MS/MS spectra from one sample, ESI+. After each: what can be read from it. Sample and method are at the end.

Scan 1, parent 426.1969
S [above 50% of base peak]: 165.0921 [C10H13O2+]. M [10-50%]: 203.1058 [C13H15O2+]; 301.1800 [C19H25O3+ (C2H7NO3S lost)]; 166.0947; 137.0978. W [below 10%]: 126.0231 [C2H8NO3S+]; 191.1072 [C12H15O2+]; 177.0928; 251.1815 [C19H23+ (C2H9NO6S lost)]; 149.0960 [C10H13O+]; 283.1731 [C16H27O2S+ (C5H5NO4 lost)]; 180.1016 [C10H14NO2+]; 217.1272 [C11H21O2S+]; 255.1740 [C18H23O+ (C3H9NO5S lost)].
Composition C21H32NO6S+; not identified further. Elutes at 4.2 min.

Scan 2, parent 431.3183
S [above 50% of base peak]: 395.2951 [C27H39O2+ (2 H2O lost)]; 253.1957 [C19H25+ (C8H18O4 lost)]; 159.1172 [C12H15+]. M [10-50%]: 147.1174 [C11H15+]; 271.2047 [C19H27O+ (C8H16O3 lost)]; 211.1491 [C16H19+]; 95.0867 [C7H11+]; 270.1992 [C19H26O+•]; 145.1029; 413.3067 [C27H41O3+ (H2O lost)]; 161.1333 [C12H17+]; 201.1636 [C15H21+]; 141.0911 [C8H13O2+]; 187.1492 [C14H19+].
Composition C27H43O4+; not identified further. Class: Steroids and steroid derivatives. Elutes at 4.5 min.

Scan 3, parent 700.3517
S [above 50% of base peak]: 230.1137 [C9H16N3O4+]; 259.0925 [C10H15N2O6+]. M [10-50%]: 372.1771; 471.2451; 231.1014 [C14H15O3+]. W [below 10%]: 354.1667; 213.0872 [C9H13N2O4+]; 260.0957; 329.1827; 373.1804; 241.0816 [C10H13N2O5+]; 86.0984; 229.1545 [C11H21N2O3+]; 700.3526 [C30H50N7O12+ precursor].
C30H50N7O12+; most likely C30H49N7O12 as [M+H]+. No structure assigned. Class: Carboxylic acids and derivatives. Elutes at 2.7 min.
Candidates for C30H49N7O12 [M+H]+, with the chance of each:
  0.49 CCC(C)C(NC(=O)C(CCC(=O)O)NC(=O)C(N)CCC(=O)O)C(=O)NC(C(=O)N1CCCC1C(=O)NC(CC(N)=O)C(=O)O)C(C)C
  0.51 none of these

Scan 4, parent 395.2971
S [above 50% of base peak]: 395.2973 [C27H39O2+ precursor]; 157.1019 [C12H13+]; 145.1022 [C11H13+]. M [10-50%]: 197.1331 [C15H17+ (C12H22O2 lost)]; 211.1482 [C16H19+ (C11H20O2 lost)]; 131.0867 [C10H11+]; 252.1864 [C19H24+•]; 169.1016 [C13H13+]; 143.0851 [C11H11+]; 159.1171 [C12H15+]; 183.1175 [C14H15+]; 253.1956 [C19H25+ (C8H14O2 lost)]; 185.1340 [C14H17+]; 155.0853 [C12H11+].
Composition C27H39O2+; not identified further. Elutes at 5.2 min.

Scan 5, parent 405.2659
S [above 50% of base peak]: 369.2442 [C24H33O3+ (2 H2O lost)]; 353.2497; 145.1009 [C11H13+]; 157.1018 [C12H13+]. M [10-50%]: 261.1512 [C16H21O3+ (C8H16O2 lost)]; 159.1178 [C12H15+]; 197.1327 [C15H17+]; 287.1671; 387.2542 [C24H35O4+ (H2O lost)]; 323.2367 [C23H31O+ (CH6O4 lost)]; 341.2481 [C23H33O2+ (CH2O2 + H2O lost)]; 223.1483; 183.1170 [C14H15+]; 225.1649 [C17H21+ (C7H16O5 lost)].
Composition C24H37O5+; not identified further. Class: Steroids and steroid derivatives. Elutes at 4.2 min.
Candidates, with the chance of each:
  0.06 CC(CCC(=O)O)C1CCC2C3C(O)CC4CC(O)CC(OO)C4(C)C3CC(O)C12C as [M+H-2H2O]+
  0.05 CC(CC(O)C(=O)O)C1CCC2C3C(O)CC4CC(O)CC(O)C4(C)C3CC(O)C12C as [M+H-2H2O]+ (in silico)
  0.04 7beta-hydroxy-3,12-dioxo-5beta-cholan-24-oate, CC(CCC(=O)O)C1CCC2C3C(O)CC4CC(=O)CCC4(C)C3CC(=O)C12C as [M+H]+
  0.03 CC(CC(O)C(=O)O)C1CCC2C3C(O)C(O)C4CC(O)CCC4(C)C3CC(O)C12C as [M+H-2H2O]+ (in silico)
  0.82 none of these

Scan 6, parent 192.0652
S [above 50% of base peak]: 146.0596 [C9H8NO+ (CH2O2 lost)]. M [10-50%]: 147.0624; 118.0646 [C8H8N+ (C2H2O3 lost)]. W [below 10%]: 119.0508; 117.0591; 91.0568; 107.0498; 135.0437; 133.0529.
Level 2: 5-hydroxyindole-3-acetic acid | C10H9NO3 | [M+H]+ | O=C(O)Cc1c[nH]c2ccc(O)cc12 A positional isomer or stereoisomer could give the same spectrum. Compound class: Organoheterocyclic compounds > Indoles and derivatives. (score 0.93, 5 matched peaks). Elutes at 1.5 min.

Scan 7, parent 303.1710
S [above 50% of base peak]: 180.1021 [C10H14NO2+ (C7H9NO lost)]. M [10-50%]: 124.0757 [C7H10NO+ (C10H13NO2 lost)]; 138.0919 [C8H12NO+ (C9H11NO2 lost)]. W [below 10%]: 121.0894; 120.0810 [C8H10N+ (C9H13NO3 lost)]; 181.1059; 134.0946; 162.0905; 125.0799; 96.0825; 136.1116; 135.1005; 179.0915; 106.0634.
Best ion formula, uncertain: C17H23N2O3+. Elutes at 3.5 min.

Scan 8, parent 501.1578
S [above 50% of base peak]: 107.0497 [C7H7O+]; 177.0188 [C9H5O4+]; 313.0734 [C17H13O6+ (C12H12O2 lost)]; 271.0613 [C15H11O5+]. M [10-50%]: 195.0295 [C9H7O5+]; 407.1152 [C23H19O7+ (C6H6O lost)]; 395.1144 [C22H19O7+ (C7H6O lost)]; 165.0196 [C8H5O4+]; 255.0655 [C15H11O4+]; 301.0730 [C16H13O6+]; 349.1083 [C21H17O5+ (C8H8O3 lost)]; 259.0619 [C14H11O5+]; 267.0655 [C16H11O4+]; 151.0392 [C8H7O3+].
C29H25O8+; most likely C29H24O8 as [M+H]+. No structure assigned. Class: Diarylheptanoids. Elutes at 5.5 min.
Candidates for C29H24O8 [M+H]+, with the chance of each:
  0.13 gericudranin D, O=C1c2c(O)c(Cc3ccc(O)cc3)c(O)c(Cc3ccc(O)cc3)c2OC(c2ccc(O)cc2)C1O
  0.87 none of these

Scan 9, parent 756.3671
S [above 50% of base peak]: 756.3672 [C41H48F2N7O5+ precursor]. M [10-50%]: 136.0752; 110.0718; 229.1557 [C11H21N2O3+]; 742.3705. W [below 10%]: 747.8671; 166.0863; 747.3607; 691.8433; 229.1195; 546.2858; 102.0554 [C4H8NO2+]; 258.1092; 721.3455.
C41H48F2N7O5+ fits the precursor and fragments; [M+H]+ of C41H47F2N7O5. Structure not assigned. Elutes at 3.4 min.

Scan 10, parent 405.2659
S [above 50% of base peak]: 353.2497. M [10-50%]: 371.2588; 159.1187; 335.2400; 157.1024 [C12H13+]; 351.2342 [C24H31O2+ (3 H2O lost)]; 147.1164 [C11H15+]; 354.2482; 145.1018 [C11H13+]; 171.1189; 403.2520; 105.0699 [C8H9+]; 133.1015 [C10H13+]; 123.0784.
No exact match. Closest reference: 3alpha,6beta,7beta,12alpha-Tetrahydroxy-5beta-cholan-24-oic Acid, CC(CCC(=O)O)C1CCC2C3C(O)C(O)C4CC(O)CCC4(C)C3CC(O)C12C ([M+H-2H2O]+ 389.2686), shifted by +15.9949 (+O). Ion formula C24H37O5+. The formula is firmer than the structure. Elutes at 4.8 min.

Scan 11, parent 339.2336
S [above 50% of base peak]: 257.1539 [C17H21O2+ (C6H10 lost)]; 171.1171 [C13H15+ (C10H16O2 lost)]; 195.1180 [C15H15+ (C8H16O2 lost)]. M [10-50%]: 321.2222 [C23H29O+ (H2O lost)]; 277.1954 [C21H25+ (C2H6O2 lost)]; 283.1701 [C19H23O2+ (C4H8 lost)]; 169.1018 [C13H13+ (C10H18O2 lost)]; 170.1083 [C13H14+•]; 197.1326 [C15H17+ (C8H14O2 lost)]; 196.1243 [C15H16+•]; 271.1710 [C18H23O2+ (C5H8 lost)]; 213.1275 [C15H17O+ (C8H14O lost)]; 231.1371 [C15H19O2+ (C8H12 lost)]; 143.0853 [C11H11+ (C12H20O2 lost)].
Composition C23H31O2+; not identified further. Elutes at 4.5 min.

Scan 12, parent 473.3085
S [above 50% of base peak]: 200.1385. M [10-50%]: 473.3070 [C21H41N6O6+ precursor]; 228.1337; 246.1802; 155.1177 [C8H15N2O+]; 183.1127 [C9H15N2O2+]; 147.1118; 327.2038 [C15H27N4O4+ (C6H14N2O2 lost)]; 129.1017 [C6H13N2O+]; 130.0873 [C6H12NO2+]; 201.1420; 167.0813 [C8H11N2O2+]. W [below 10%]: 211.1064; 247.1841.
C21H41N6O6+; most likely C21H40N6O6 as [M+H]+. No structure assigned. Class: Polypeptides. Elutes at 0.6 min.
Candidates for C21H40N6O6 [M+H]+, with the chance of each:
  0.08 CC(C)CC(NC(=O)C(N)CC(N)=O)C(=O)NC(C(=O)NC(CCCCN)C(=O)O)C(C)C (in silico)
  0.06 CCC(C)C(NC(=O)C(N)CC(N)=O)C(=O)NC(C(=O)NC(CCCCN)C(=O)O)C(C)C (in silico)
  0.86 none of these

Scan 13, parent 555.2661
S [above 50% of base peak]: 156.0774 [C6H10N3O2+]. M [10-50%]: 340.1874 [C16H26N3O5+]; 110.0730; 269.1603; 287.1001; 398.2030; 183.1487 [C10H19N2O+]; 136.0759 [C8H10NO+]; 215.1396 [C10H19N2O3+]; 127.0513 [C5H7N2O2+]; 86.0966 [C5H12N+]; 145.0599; 211.1443 [C11H19N2O2+]; 226.0819 [C9H12N3O4+].
C20H39N6O12+ fits the precursor and fragments; [M+H]+ of C20H38N6O12. Structure not assigned. Elutes at 2.9 min.

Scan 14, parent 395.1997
S [above 50% of base peak]: 289.1559 [C16H21N2O3+ (C7H6O lost)]; 229.1345 [C14H17N2O+ (C9H10O3 lost)]; 179.0352 [C9H7O4+]. M [10-50%]: 107.0494 [C7H7O+]; 290.1592; 288.1475 [C16H20N2O3+•]; 395.1981 [C23H27N2O4+ precursor]; 271.1454 [C16H19N2O2+ (C7H8O2 lost)]; 299.0950 [C20H13NO2+•]. W [below 10%]: 273.1252 [C15H17N2O3+ (C8H10O lost)]; 152.0702 [C8H10NO2+]; 180.0397; 159.1158; 230.1369.
C23H27N2O4+; most likely C23H26N2O4 as [M+H]+. No structure assigned. Elutes at 5.3 min.

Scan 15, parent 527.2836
S [above 50% of base peak]: 266.1492; 308.1616 [C15H22N3O4+]; 325.1871; 203.1028 [C8H15N2O4+]. M [10-50%]: 195.0755; 212.1023; 220.1445 [C12H18N3O+]; 307.1773; 309.1646; 125.0707 [C6H9N2O+]; 267.1528; 326.1906; 184.1088 [C8H14N3O2+]; 86.0978 [C5H12N+].
C23H39N6O8+; most likely C23H38N6O8 as [M+H]+. No structure assigned. Elutes at 2.5 min.
Candidates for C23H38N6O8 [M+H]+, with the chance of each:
  0.07 CC(C)CC(NC(=O)C1CCCN1C(=O)C(N)CC(N)=O)C(=O)N1CCCC1C(=O)NC(CO)C(=O)O (in silico)
  0.04 CCC(C)C(NC(=O)C1CCCN1C(=O)C(N)CC(N)=O)C(=O)N1CCCC1C(=O)NC(CO)C(=O)O (in silico)
  0.89 none of these

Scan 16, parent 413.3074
S [above 50% of base peak]: 253.1961 [C19H25+ (C8H16O3 lost)]; 395.2956 [C27H39O2+ (H2O lost)]; 95.0869 [C7H11+]; 149.0970 [C10H13O+]; 159.1183 [C12H15+]; 141.0915 [C8H13O2+]; 270.1992 [C19H26O+•]. M [10-50%]: 145.1026 [C11H13+]; 147.1172 [C11H15+]; 211.1483 [C16H19+]; 271.2041; 161.1302; 199.1479 [C15H19+]; 413.3065 [C27H41O3+ precursor].
Composition C27H41O3+; not identified further. Class: Steroids and steroid derivatives. May be an in-source fragment. Elutes at 4.5 min.

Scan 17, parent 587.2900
S [above 50% of base peak]: 463.2111 [C28H31O6+ (C5H8N4 lost)]; 462.2049; 464.2191 [C26H30N3O5+ (C7H9NO lost)]. M [10-50%]: 587.2907 [C33H39N4O6+ precursor]; 404.1994; 419.2204; 360.2093 [C23H26N3O+]; 390.1814 [C23H24N3O3+ (C10H15NO3 lost)]; 465.2230; 297.1243 [C17H17N2O3+]; 344.1796 [C24H24O2+•]. W [below 10%]: 346.1938; 405.2041; 331.1722 [C23H23O2+].
C33H39N4O6+; most likely C33H38N4O6 as [M+H]+. No structure assigned. Class: Tetrapyrroles and derivatives. Elutes at 4.7 min.
Candidates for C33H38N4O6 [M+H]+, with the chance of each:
  0.12 C=CC1=C(C)C(=O)NC1=CC1=NC(=Cc2[nH]c(CC3NC(=O)C(CC)=C3C)c(C)c2CCC(=O)O)C(CCC(=O)O)=C1C (in silico)
  0.88 none of these

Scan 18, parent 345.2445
S [above 50% of base peak]: 253.1962 [C19H25+ (C3H8O3 lost)]; 159.1185; 327.2335 [C22H31O2+ (H2O lost)]; 147.1175 [C11H15+ (C11H18O3 lost)]; 161.1330 [C12H17+ (C10H16O3 lost)]. M [10-50%]: 121.1028; 173.1327 [C13H17+ (C9H16O3 lost)]; 145.1013 [C11H13+]; 133.1014 [C10H13+]; 185.1336 [C14H17+ (C8H16O3 lost)]; 131.0863 [C10H11+]; 119.0867 [C9H11+]; 299.2399 [C21H31O+ (CH2O2 lost)]; 157.1006 [C12H13+ (C10H20O3 lost)].
Composition C22H33O3+; not identified further. Elutes at 4.4 min.
Candidates, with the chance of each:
  0.17 Dinorhyocholic acid, CC(C(=O)O)C1CCC2C3C(O)C(O)C4CC(O)CCC4(C)C3CCC12C as [M+H-2H2O]+
  0.09 CC1C(=O)OC2CC3C4CCC5CC6OC6CC5(C)C4CCC3(C)C21 as [M+H]+
  0.07 CC1C(=O)OC2CC3C4CCC5CC(O)C(O)CC5(C)C4CCC3(C)C21 as [M+H-H2O]+
  0.04 CC(C(=O)O)C1CCC2C3CC(=O)C45CC4CCC5(C)C3CCC12C as [M+H]+
  0.04 CC1C(=O)OC2CC3C4CCC5CC(=O)CCC5(C)C4CCC3(C)C21 as [M+H]+
  0.59 none of these

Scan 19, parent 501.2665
S [above 50% of base peak]: 226.1180; 297.1552. M [10-50%]: 169.0968 [C8H13N2O2+]; 430.2284 [C18H32N5O7+ (C3H5NO lost)]; 141.1018 [C7H13N2O+]; 101.0709 [C4H9N2O+]; 325.1875; 396.2253 [C18H30N5O5+ (C3H7NO3 lost)]; 501.2645 [C21H37N6O8+ precursor]; 183.1140 [C9H15N2O2+]; 198.1234 [C9H16N3O2+]; 200.1396 [C9H18N3O2+]; 315.1653; 279.1456.
C21H37N6O8+; most likely C21H36N6O8 as [M+H]+. No structure assigned. Elutes at 0.5 min.
Candidates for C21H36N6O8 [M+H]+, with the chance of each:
  0.20 CC(N)C(=O)N1CCCC1C(=O)NC(CCC(N)=O)C(=O)NC(C(=O)NC(CO)C(=O)O)C(C)C (in silico)
  0.80 none of these

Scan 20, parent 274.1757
S [above 50% of base peak]: 86.0970 [C5H12N+ (C7H12N2O4 lost)]; 157.1343 [C8H17N2O+ (C4H7NO3 lost)]. M [10-50%]: 130.0857 [C6H12NO2+ (C6H12N2O2 lost)]; 203.1385 [C9H19N2O3+ (C3H5NO lost)]; 120.0801 [C8H10N+ (C4H14N2O4 lost)]; 129.0983; 155.0807. W [below 10%]: 158.1362; 132.0804 [C9H10N+ (C3H14N2O4 lost)]; 84.0789; 159.0914 [C10H11N2+ (C2H13NO4 lost)]; 147.1096; 110.0690; 99.0569.
C12H24N3O4+; most likely C12H23N3O4 as [M+H]+. No structure assigned. Elutes at 0.6 min.
Candidates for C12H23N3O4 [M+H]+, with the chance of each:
  0.17 Ala-Leu-Ala, CC(C)CC(NC(=O)C(C)N)C(=O)NC(C)C(=O)O
  0.10 Ala-Ile-Ala, CCC(C)C(NC(=O)C(C)N)C(=O)NC(C)C(=O)O
  0.07 Ala-Ala-Ile, CCC(C)C(NC(=O)C(C)NC(=O)C(C)N)C(=O)O
  0.04 Leu-Ala-Ala, CC(C)CC(N)C(=O)NC(C)C(=O)NC(C)C(=O)O
  0.62 none of these

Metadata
Organism: Mus musculus
Instrument: impact
Sample: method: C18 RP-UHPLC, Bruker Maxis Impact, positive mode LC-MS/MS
Tags: GNPS, Metabolomics, mus musculus
